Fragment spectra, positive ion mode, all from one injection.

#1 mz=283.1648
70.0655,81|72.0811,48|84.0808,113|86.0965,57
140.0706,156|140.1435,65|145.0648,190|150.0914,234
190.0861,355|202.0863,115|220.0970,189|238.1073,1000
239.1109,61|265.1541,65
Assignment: Composition C14H23N2O4+; not identified further. Retention 1.0 min.
Peak assignments: 265.1541: C14H21N2O3+ (H2O lost); 238.1073: C12H16NO4+ (C2H7N lost); 220.0970: C12H14NO3+ (C2H9NO lost); 202.0863: C12H12NO2+ (C2H11NO2 lost); 190.0861: C11H12NO2+ (C3H11NO2 lost); 150.0914: C9H12NO+; 145.0648: C10H9O+; 140.1435: C9H18N+; 140.0706: C7H10NO2+; 86.0965: C5H12N+; 84.0808: C5H10N+; 72.0811: C4H10N+; 70.0655: C4H8N+

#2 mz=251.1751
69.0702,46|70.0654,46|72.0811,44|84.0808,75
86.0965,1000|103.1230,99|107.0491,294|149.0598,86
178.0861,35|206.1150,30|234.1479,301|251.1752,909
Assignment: Likely formula C14H22N2O2 ([M+H]+, ion C14H23N2O2+). Retention 0.8 min.
Peak assignments: 251.1752: precursor; 234.1479: C14H20NO2+ (NH3 lost); 149.0598: C9H9O2+; 107.0491: C7H7O+; 103.1230: C5H15N2+; 86.0965: C5H12N+; 84.0808: C5H10N+; 72.0811: C4H10N+; 70.0654: C4H8N+; 69.0702: C5H9+
Structure candidates for C14H22N2O2 [M+H]+, most likely first: 0.22 NCCCCCNC(=O)CCc1ccc(O)cc1 (in silico); 0.78 something else

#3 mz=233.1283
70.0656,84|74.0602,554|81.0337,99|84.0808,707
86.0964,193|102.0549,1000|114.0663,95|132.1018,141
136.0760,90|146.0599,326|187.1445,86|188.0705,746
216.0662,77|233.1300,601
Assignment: Unassigned. Retention 1.2 min.

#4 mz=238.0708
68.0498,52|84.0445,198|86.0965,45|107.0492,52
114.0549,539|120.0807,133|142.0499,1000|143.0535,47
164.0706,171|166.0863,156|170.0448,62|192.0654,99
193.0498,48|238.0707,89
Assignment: Composition C11H12NO5+; not identified further. Likely class: Carboxylic acids and derivatives. Retention 0.9 min.
Peak assignments: 238.0707: precursor; 193.0498: C10H9O4+ (CH3NO lost); 192.0654: C10H10NO3+ (CH2O2 lost); 170.0448: C7H8NO4+ (C4H4O lost); 166.0863: C9H12NO2+ (C2O3 lost); 164.0706: C9H10NO2+ (C2H2O3 lost); 142.0499: C6H8NO3+ (C5H4O2 lost); 120.0807: C8H10N+; 114.0549: C5H8NO2+; 107.0492: C7H7O+; 84.0445: C4H6NO+; 68.0498: C4H6N+

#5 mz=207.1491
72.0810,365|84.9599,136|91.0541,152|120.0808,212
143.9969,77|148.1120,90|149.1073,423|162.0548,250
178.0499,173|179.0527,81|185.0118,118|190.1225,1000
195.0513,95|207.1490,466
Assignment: Likely formula C12H18N2O ([M+H]+, ion C12H19N2O+). Retention 1.0 min.
Peak assignments: 207.1490: precursor; 190.1225: C12H16NO+ (NH3 lost); 149.1073: C9H13N2+ (C3H6O lost); 148.1120: C10H14N+ (C2H5NO lost); 120.0808: C8H10N+ (C4H9NO lost); 91.0541: C7H7+; 72.0810: C4H10N+
Structure candidates for C12H18N2O [M+H]+, most likely first: 0.22 N-(4-aminobutyl)-2-phenylacetamide, NCCCCNC(=O)Cc1ccccc1 (in silico); 0.78 something else

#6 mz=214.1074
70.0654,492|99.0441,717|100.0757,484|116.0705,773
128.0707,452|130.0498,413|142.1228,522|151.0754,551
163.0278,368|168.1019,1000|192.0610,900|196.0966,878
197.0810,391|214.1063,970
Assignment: Composition C10H16NO4+; not identified further. Retention 1.0 min.
Peak assignments: 214.1063: precursor; 197.0810: C10H13O4+ (NH3 lost); 196.0966: C10H14NO3+ (H2O lost); 168.1019: C9H14NO2+ (CH2O2 lost); 151.0754: C9H11O2+ (CH5NO2 lost); 142.1228: C8H16NO+ (C2O3 lost); 130.0498: C5H8NO3+ (C5H8O lost); 128.0707: C6H10NO2+ (C4H6O2 lost); 116.0705: C5H10NO2+ (C5H6O2 lost); 100.0757: C5H10NO+; 99.0441: C5H7O2+; 70.0654: C4H8N+

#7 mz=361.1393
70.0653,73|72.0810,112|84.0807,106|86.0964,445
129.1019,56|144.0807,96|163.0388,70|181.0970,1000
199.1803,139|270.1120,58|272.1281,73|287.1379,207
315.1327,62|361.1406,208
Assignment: Likely formula C18H20N2O6 ([M+H]+, ion C18H21N2O6+). Retention 1.2 min.
Peak assignments: 361.1406: precursor; 315.1327: C17H19N2O4+ (CH2O2 lost); 287.1379: C16H19N2O3+ (C2H2O3 lost); 272.1281: C16H18NO3+ (C2H3NO3 lost); 270.1120: C16H16NO3+ (C2H5NO3 lost); 181.0970: C9H13N2O2+; 163.0388: C9H7O3+; 144.0807: C10H10N+; 129.1019: C6H13N2O+; 86.0964: C5H12N+; 84.0807: C5H10N+; 72.0810: C4H10N+; 70.0653: C4H8N+

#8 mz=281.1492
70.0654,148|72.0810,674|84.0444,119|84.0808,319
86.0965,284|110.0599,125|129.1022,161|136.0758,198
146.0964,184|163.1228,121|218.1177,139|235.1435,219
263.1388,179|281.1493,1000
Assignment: Likely formula C14H20N2O4 ([M+H]+, ion C14H21N2O4+). Likely class: Carboxylic acids and derivatives. Retention 1.1 min.
Peak assignments: 281.1493: precursor; 263.1388: C14H19N2O3+ (H2O lost); 235.1435: C13H19N2O2+ (CH2O2 lost); 218.1177: C13H16NO2+ (CH5NO2 lost); 163.1228: C10H15N2+; 146.0964: C10H12N+; 136.0758: C8H10NO+; 129.1022: C6H13N2O+; 110.0599: C6H8NO+; 86.0965: C5H12N+; 84.0808: C5H10N+; 84.0444: C4H6NO+; 72.0810: C4H10N+; 70.0654: C4H8N+
Structure candidates for C14H20N2O4 [M+H]+, most likely first: 0.09 Val-Tyr, CC(C)C(N)C(=O)NC(Cc1ccc(O)cc1)C(=O)O; 0.06 2-(5-aminopentanoylamino)-3-(4-hydroxyphenyl)propanoic acid, NCCCCC(=O)NC(Cc1ccc(O)cc1)C(=O)O; 0.85 something else

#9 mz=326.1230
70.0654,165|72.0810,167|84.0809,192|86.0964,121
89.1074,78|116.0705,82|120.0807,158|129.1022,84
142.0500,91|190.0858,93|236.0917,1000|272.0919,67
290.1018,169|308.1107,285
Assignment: Likely formula C15H19NO7 ([M+H]+, ion C15H20NO7+). Retention 1.0 min.
Peak assignments: 290.1018: C15H16NO5+ (2 H2O lost); 272.0919: C15H14NO4+ (3 H2O lost); 236.0917: C12H14NO4+ (C3H6O3 lost); 190.0858: C11H12NO2+; 142.0500: C6H8NO3+; 120.0807: C8H10N+; 116.0705: C5H10NO2+; 86.0964: C5H12N+; 84.0809: C5H10N+; 72.0810: C4H10N+; 70.0654: C4H8N+
Structure candidates for C15H19NO7 [M+H]+, most likely first: 0.21 O=C(O)C(Cc1ccccc1)N=CC1(O)OCC(O)C(O)C1O; 0.04 O=C(O)CCCC(NC(Cc1ccc(O)cc1)C(=O)O)C(=O)O; 0.75 something else

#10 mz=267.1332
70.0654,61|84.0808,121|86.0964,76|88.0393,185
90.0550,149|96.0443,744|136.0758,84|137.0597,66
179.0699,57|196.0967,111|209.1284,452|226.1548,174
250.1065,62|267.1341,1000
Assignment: Composition C13H19N2O4+; not identified further. Likely class: Carboxylic acids and derivatives. Retention 1.1 min.
Peak assignments: 267.1341: precursor; 250.1065: C13H16NO4+ (NH3 lost); 209.1284: C11H17N2O2+ (C2H2O2 lost); 196.0967: C10H14NO3+ (C3H5NO lost); 179.0699: C10H11O3+ (C3H8N2O lost); 137.0597: C8H9O2+; 136.0758: C8H10NO+; 96.0443: C5H6NO+; 90.0550: C3H8NO2+; 88.0393: C3H6NO2+; 86.0964: C5H12N+; 84.0808: C5H10N+; 70.0654: C4H8N+

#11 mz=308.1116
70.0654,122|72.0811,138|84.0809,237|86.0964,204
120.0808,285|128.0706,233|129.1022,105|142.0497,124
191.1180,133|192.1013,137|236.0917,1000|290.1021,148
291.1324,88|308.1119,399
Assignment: Ion formula probably C15H18NO6+. Possibly an in-source product of scan 9. Retention 1.0 min.
Peak assignments: 308.1119: precursor; 290.1021: C15H16NO5+ (H2O lost); 236.0917: C12H14NO4+ (C3H4O2 lost); 192.1013: C11H14NO2+; 142.0497: C6H8NO3+; 128.0706: C6H10NO2+; 120.0808: C8H10N+; 86.0964: C5H12N+; 84.0809: C5H10N+; 72.0811: C4H10N+; 70.0654: C4H8N+

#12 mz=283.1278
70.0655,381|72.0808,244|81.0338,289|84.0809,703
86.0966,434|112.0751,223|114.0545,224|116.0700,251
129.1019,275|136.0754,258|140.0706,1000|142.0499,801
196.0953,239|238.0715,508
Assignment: Likely formula C13H18N2O5 ([M+H]+, ion C13H19N2O5+). Retention 0.9 min.
Peak assignments: 238.0715: C11H12NO5+ (C2H7N lost); 142.0499: C6H8NO3+; 140.0706: C7H10NO2+; 136.0754: C8H10NO+; 129.1019: C6H13N2O+; 116.0700: C5H10NO2+; 114.0545: C5H8NO2+; 112.0751: C6H10NO+; 86.0966: C5H12N+; 84.0809: C5H10N+; 81.0338: C5H5O+; 72.0808: C4H10N+; 70.0655: C4H8N+

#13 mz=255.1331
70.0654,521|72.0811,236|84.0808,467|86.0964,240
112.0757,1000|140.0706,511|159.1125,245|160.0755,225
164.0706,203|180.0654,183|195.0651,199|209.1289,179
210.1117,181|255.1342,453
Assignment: Likely formula C12H18N2O4 ([M+H]+, ion C12H19N2O4+). Likely class: Carboxylic acids and derivatives. Retention 1.1 min.
Peak assignments: 255.1342: precursor; 210.1117: C11H16NO3+ (CH3NO lost); 209.1289: C11H17N2O2+ (CH2O2 lost); 195.0651: C10H11O4+ (C2H8N2 lost); 180.0654: C9H10NO3+ (C3H9NO lost); 164.0706: C9H10NO2+ (C3H9NO2 lost); 160.0755: C10H10NO+ (C2H9NO3 lost); 159.1125: C7H15N2O2+ (C5H4O2 lost); 140.0706: C7H10NO2+; 112.0757: C6H10NO+; 86.0964: C5H12N+; 84.0808: C5H10N+; 72.0811: C4H10N+; 70.0654: C4H8N+
Structure candidates for C12H18N2O4 [M+H]+, most likely first: 0.10 CC(=O)N1CCCC1C(=O)N1CCCC1C(=O)O (in silico); 0.07 O=CN1CCCC(C(=O)N2CCCC2C(=O)O)C1 (in silico); 0.83 something else

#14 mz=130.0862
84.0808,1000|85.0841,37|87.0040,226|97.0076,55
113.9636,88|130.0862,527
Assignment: Likely formula C6H11NO2 ([M+H]+, ion C6H12NO2+). Likely class: Carboxylic acids and derivatives. Retention 1.0 min.
Peak assignments: 130.0862: precursor; 84.0808: C5H10N+ (CH2O2 lost)
Structure candidates for C6H11NO2 [M+H]+, most likely first: 0.47 Pipecolic acid, O=C(O)C1CCCCN1; 0.04 N-Methyl-L-proline, CN1CCCC1C(=O)O; 0.49 something else

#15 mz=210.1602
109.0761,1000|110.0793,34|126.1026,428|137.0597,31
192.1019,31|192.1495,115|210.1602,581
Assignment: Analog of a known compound (CCCCC(=O)NCCc1c[nH]cn1); mass difference +14.0157, +CH2. Formula C11H19N3O, [M+H]+. Likely change: one more CH2 (methylated form or homolog). Treat the relationship as a lead only. Retention 0.8 min.
Peak assignments: 210.1602: precursor; 192.1495: C11H18N3+ (H2O lost); 126.1026: C6H12N3+ (C5H8O lost); 109.0761: C6H9N2+

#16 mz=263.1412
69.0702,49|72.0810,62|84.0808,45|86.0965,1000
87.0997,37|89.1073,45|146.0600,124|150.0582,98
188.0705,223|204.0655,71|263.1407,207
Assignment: Tentative: H-Ile-Met-OH (C11H22N2O3S, [M+H]+), CCC(C)C(N)C(=O)NC(CCSC)C(=O)O, or a close isomer. Alternative with the same formula: Leu-met (CSCCC(NC(=O)C(N)CC(C)C)C(=O)O). Compound class: Organic acids and derivatives > Carboxylic acids and derivatives. Retention 0.9 min.
Peak assignments: 263.1407: precursor; 150.0582: C5H12NO2S+; 86.0965: C5H12N+; 84.0808: C5H10N+; 72.0810: C4H10N+; 69.0702: C5H9+

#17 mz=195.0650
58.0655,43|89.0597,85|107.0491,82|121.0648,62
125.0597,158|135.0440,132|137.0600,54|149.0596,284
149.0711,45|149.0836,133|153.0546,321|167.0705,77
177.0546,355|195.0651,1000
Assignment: Composition C10H11O4+; not identified further. Retention 0.9 min.
Peak assignments: 195.0651: precursor; 177.0546: C10H9O3+ (H2O lost); 167.0705: C9H11O3+ (CO lost); 153.0546: C8H9O3+ (C2H2O lost); 149.0596: C9H9O2+ (CH2O2 lost); 137.0600: C8H9O2+ (C2H2O2 lost); 135.0440: C8H7O2+ (C2H4O2 lost); 125.0597: C7H9O2+ (C3H2O2 lost); 121.0648: C8H9O+ (C2H2O3 lost); 107.0491: C7H7O+ (C3H4O3 lost)

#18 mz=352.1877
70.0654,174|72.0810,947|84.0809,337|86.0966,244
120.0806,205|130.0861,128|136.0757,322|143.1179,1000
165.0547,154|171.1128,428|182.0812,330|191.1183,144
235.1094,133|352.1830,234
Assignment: Likely formula C17H25N3O5 ([M+H]+, ion C17H26N3O5+). Likely class: Polypeptides. Retention 1.1 min.
Peak assignments: 352.1830: precursor; 235.1094: C15H13N3+•; 191.1183: C11H15N2O+; 182.0812: C9H12NO3+; 171.1128: C8H15N2O2+; 165.0547: C9H9O3+; 143.1179: C7H15N2O+; 136.0757: C8H10NO+; 130.0861: C6H12NO2+; 120.0806: C8H10N+; 86.0966: C5H12N+; 84.0809: C5H10N+; 72.0810: C4H10N+; 70.0654: C4H8N+
Structure candidates for C17H25N3O5 [M+H]+, most likely first: 0.51 Ala-Val-Tyr, CC(N)C(=O)NC(C(=O)NC(Cc1ccc(O)cc1)C(=O)O)C(C)C; 0.10 Val-Ala-Tyr, CC(NC(=O)C(N)C(C)C)C(=O)NC(Cc1ccc(O)cc1)C(=O)O; 0.08 Gly-Leu-Tyr, CC(C)CC(NC(=O)CN)C(=O)NC(Cc1ccc(O)cc1)C(=O)O; 0.31 something else

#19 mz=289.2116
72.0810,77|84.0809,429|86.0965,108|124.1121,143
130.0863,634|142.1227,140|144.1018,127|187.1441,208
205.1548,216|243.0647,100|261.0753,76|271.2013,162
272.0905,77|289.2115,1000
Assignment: Likely formula C14H28N2O4 ([M+H]+, ion C14H29N2O4+). Retention 1.1 min.
Peak assignments: 289.2115: precursor; 271.2013: C14H27N2O3+ (H2O lost); 205.1548: C9H21N2O3+ (C5H8O lost); 187.1441: C9H19N2O2+; 144.1018: C7H14NO2+; 142.1227: C8H16NO+; 130.0863: C6H12NO2+; 124.1121: C8H14N+; 86.0965: C5H12N+; 84.0809: C5H10N+; 72.0810: C4H10N+

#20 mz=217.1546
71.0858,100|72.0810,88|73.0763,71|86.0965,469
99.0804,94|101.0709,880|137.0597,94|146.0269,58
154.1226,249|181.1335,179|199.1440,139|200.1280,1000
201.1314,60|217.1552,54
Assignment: Likely formula C10H20N2O3 ([M+H]+, ion C10H21N2O3+). Likely class: Carboxylic acids and derivatives. Retention 0.9 min.
Peak assignments: 217.1552: precursor; 200.1280: C10H18NO3+ (NH3 lost); 199.1440: C10H19N2O2+ (H2O lost); 181.1335: C10H17N2O+ (2 H2O lost); 154.1226: C9H16NO+ (CH5NO2 lost); 101.0709: C4H9N2O+; 99.0804: C6H11O+; 86.0965: C5H12N+; 73.0763: C3H9N2+; 72.0810: C4H10N+; 71.0858: C5H11+
Structure candidates for C10H20N2O3 [M+H]+, most likely first: 0.21 CCCCCC(=O)NC(CCN)C(=O)O (in silico); 0.79 something else

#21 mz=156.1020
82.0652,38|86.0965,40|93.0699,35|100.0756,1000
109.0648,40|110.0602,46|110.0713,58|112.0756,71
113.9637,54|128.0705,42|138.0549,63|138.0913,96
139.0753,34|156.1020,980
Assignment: Composition C8H14NO2+; not identified further. Retention 0.8 min.
Peak assignments: 156.1020: precursor; 138.0913: C8H12NO+ (H2O lost); 128.0705: C6H10NO2+ (C2H4 lost); 112.0756: C6H10NO+ (C2H4O lost); 110.0602: C6H8NO+ (C2H6O lost); 109.0648: C7H9O+ (CH5NO lost); 100.0756: C5H10NO+ (C3H4O lost)

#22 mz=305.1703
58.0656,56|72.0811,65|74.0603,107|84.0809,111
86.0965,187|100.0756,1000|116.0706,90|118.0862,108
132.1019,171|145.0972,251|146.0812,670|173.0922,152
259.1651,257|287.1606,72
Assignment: Likely formula C13H24N2O6 ([M+H]+, ion C13H25N2O6+). Likely class: Carboxylic acids and derivatives. Retention 0.9 min.
Peak assignments: 287.1606: C13H23N2O5+ (H2O lost); 259.1651: C12H23N2O4+ (CH2O2 lost); 173.0922: C7H13N2O3+; 146.0812: C6H12NO3+; 145.0972: C6H13N2O2+; 132.1019: C6H14NO2+; 118.0862: C5H12NO2+; 116.0706: C5H10NO2+; 100.0756: C5H10NO+; 86.0965: C5H12N+; 84.0809: C5H10N+; 74.0603: C3H8NO+; 72.0811: C4H10N+; 58.0656: C3H8N+
Structure candidates for C13H24N2O6 [M+H]+, most likely first: 0.05 CCC(C)C(NC(=O)C(NC(C)C(=O)O)C(C)O)C(=O)O (in silico); 0.05 CCC(C)C(NC(=O)C(C)NC(C(=O)O)C(C)O)C(=O)O (in silico); 0.90 something else

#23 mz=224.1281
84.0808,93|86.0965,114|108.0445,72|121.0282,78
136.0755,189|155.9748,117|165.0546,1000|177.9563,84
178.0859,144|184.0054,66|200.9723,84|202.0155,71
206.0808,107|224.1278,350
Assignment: Composition C12H18NO3+; not identified further. Retention 1.0 min.
Peak assignments: 224.1278: precursor; 178.0859: C10H12NO2+ (C2H6O lost); 165.0546: C9H9O3+ (C3H9N lost); 136.0755: C8H10NO+ (C4H8O2 lost); 121.0282: C7H5O2+; 108.0445: C6H6NO+; 86.0965: C5H12N+; 84.0808: C5H10N+

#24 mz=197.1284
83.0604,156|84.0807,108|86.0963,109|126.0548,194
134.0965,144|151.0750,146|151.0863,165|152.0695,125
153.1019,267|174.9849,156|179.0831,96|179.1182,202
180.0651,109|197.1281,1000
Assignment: Composition C10H17N2O2+; not identified further. Retention 1.2 min.
Peak assignments: 197.1281: precursor; 179.1182: C10H15N2O+ (H2O lost); 153.1019: C8H13N2O+ (C2H4O lost); 151.0863: C8H11N2O+ (C2H6O lost); 151.0750: C9H11O2+ (CH6N2 lost); 134.0965: C9H12N+ (CH5NO2 lost); 126.0548: C6H8NO2+ (C4H9N lost); 86.0963: C5H12N+; 84.0807: C5H10N+; 83.0604: C4H7N2+

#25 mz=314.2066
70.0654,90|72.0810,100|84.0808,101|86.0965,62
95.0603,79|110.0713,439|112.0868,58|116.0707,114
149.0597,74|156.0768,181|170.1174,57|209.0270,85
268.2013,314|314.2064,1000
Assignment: Composition C15H28N3O4+; not identified further. Likely class: Carboxylic acids and derivatives. Retention 0.9 min.
Peak assignments: 314.2064: precursor; 268.2013: C14H26N3O2+ (CH2O2 lost); 170.1174: C9H16NO2+; 156.0768: C6H10N3O2+; 149.0597: C9H9O2+; 116.0707: C5H10NO2+; 112.0868: C5H10N3+; 110.0713: C5H8N3+; 95.0603: C5H7N2+; 86.0965: C5H12N+; 84.0808: C5H10N+; 72.0810: C4H10N+; 70.0654: C4H8N+

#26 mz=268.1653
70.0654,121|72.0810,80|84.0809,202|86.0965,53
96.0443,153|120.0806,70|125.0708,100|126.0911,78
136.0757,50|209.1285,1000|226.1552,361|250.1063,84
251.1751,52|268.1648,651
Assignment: Ion formula probably C13H22N3O3+. Retention 1.0 min.
Peak assignments: 268.1648: precursor; 226.1552: C11H20N3O2+ (C2H2O lost); 209.1285: C11H17N2O2+ (C2H5NO lost); 136.0757: C8H10NO+; 126.0911: C7H12NO+; 125.0708: C6H9N2O+; 120.0806: C8H10N+; 96.0443: C5H6NO+; 86.0965: C5H12N+; 84.0809: C5H10N+; 72.0810: C4H10N+; 70.0654: C4H8N+

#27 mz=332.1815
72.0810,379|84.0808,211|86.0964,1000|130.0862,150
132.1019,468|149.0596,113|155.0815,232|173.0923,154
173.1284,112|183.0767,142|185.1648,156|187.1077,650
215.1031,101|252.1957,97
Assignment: Likely formula C14H25N3O6 ([M+H]+, ion C14H26N3O6+). Retention 0.8 min.
Peak assignments: 215.1031: C9H15N2O4+; 187.1077: C8H15N2O3+; 185.1648: C10H21N2O+; 183.0767: C8H11N2O3+; 173.1284: C8H17N2O2+; 173.0923: C7H13N2O3+; 155.0815: C7H11N2O2+; 149.0596: C9H9O2+; 132.1019: C6H14NO2+; 130.0862: C6H12NO2+; 86.0964: C5H12N+; 84.0808: C5H10N+; 72.0810: C4H10N+
Structure candidates for C14H25N3O6 [M+H]+, most likely first: 0.14 Asp-Val-Val, CC(C)C(NC(=O)C(NC(=O)C(N)CC(=O)O)C(C)C)C(=O)O; 0.86 something else

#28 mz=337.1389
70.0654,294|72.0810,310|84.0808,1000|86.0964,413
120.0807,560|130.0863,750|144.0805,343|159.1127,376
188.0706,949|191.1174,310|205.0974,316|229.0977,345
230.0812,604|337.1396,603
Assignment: Likely formula C16H20N2O6 ([M+H]+, ion C16H21N2O6+). Retention 0.8 min.
Peak assignments: 337.1396: precursor; 230.0812: C13H12NO3+; 229.0977: C13H13N2O2+; 205.0974: C11H13N2O2+; 191.1174: C11H15N2O+; 188.0706: C11H10NO2+; 159.1127: C7H15N2O2+; 144.0805: C10H10N+; 130.0863: C6H12NO2+; 120.0807: C8H10N+; 86.0964: C5H12N+; 84.0808: C5H10N+; 72.0810: C4H10N+; 70.0654: C4H8N+
Structure candidates for C16H20N2O6 [M+H]+, most likely first: 0.13 NC(Cc1cn(C2OC(CO)C(O)C2O)c2ccccc12)C(=O)O (in silico); 0.06 NC(Cc1cn(C2OCC(O)C(O)C2O)c2ccccc12)C(=O)O; 0.05 NC(Cc1c(C2OCC(O)C(O)C2O)[nH]c2ccccc12)C(=O)O; 0.76 something else

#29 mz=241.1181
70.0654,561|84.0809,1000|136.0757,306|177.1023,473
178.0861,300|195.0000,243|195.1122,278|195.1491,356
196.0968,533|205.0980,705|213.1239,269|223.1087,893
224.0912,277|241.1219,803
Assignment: Unknown. Retention 0.9 min.

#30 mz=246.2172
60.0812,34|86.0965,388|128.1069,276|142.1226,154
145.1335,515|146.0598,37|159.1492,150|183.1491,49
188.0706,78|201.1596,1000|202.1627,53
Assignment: Composition C12H28N3O2+; not identified further. Likely class: Carboxylic acids and derivatives. Retention 1.3 min.
Peak assignments: 201.1596: C10H21N2O2+ (C2H7N lost); 183.1491: C10H19N2O+ (C2H9NO lost); 159.1492: C8H19N2O+ (C4H9NO lost); 145.1335: C7H17N2O+; 142.1226: C8H16NO+; 128.1069: C7H14NO+; 86.0965: C5H12N+

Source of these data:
Source: Homo sapiens
Mass spectrometer: Q Exactive
Preparation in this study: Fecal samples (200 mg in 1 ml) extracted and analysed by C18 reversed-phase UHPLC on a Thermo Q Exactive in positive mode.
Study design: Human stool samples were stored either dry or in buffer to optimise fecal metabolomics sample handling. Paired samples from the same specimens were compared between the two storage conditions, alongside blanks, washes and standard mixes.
This injection: method: C18 RP UHPLC positive, Q Exactive; material: stool; treatment: stored dry (no buffer)
Title: Neurogerm Core buffer-stored samples.
Accession: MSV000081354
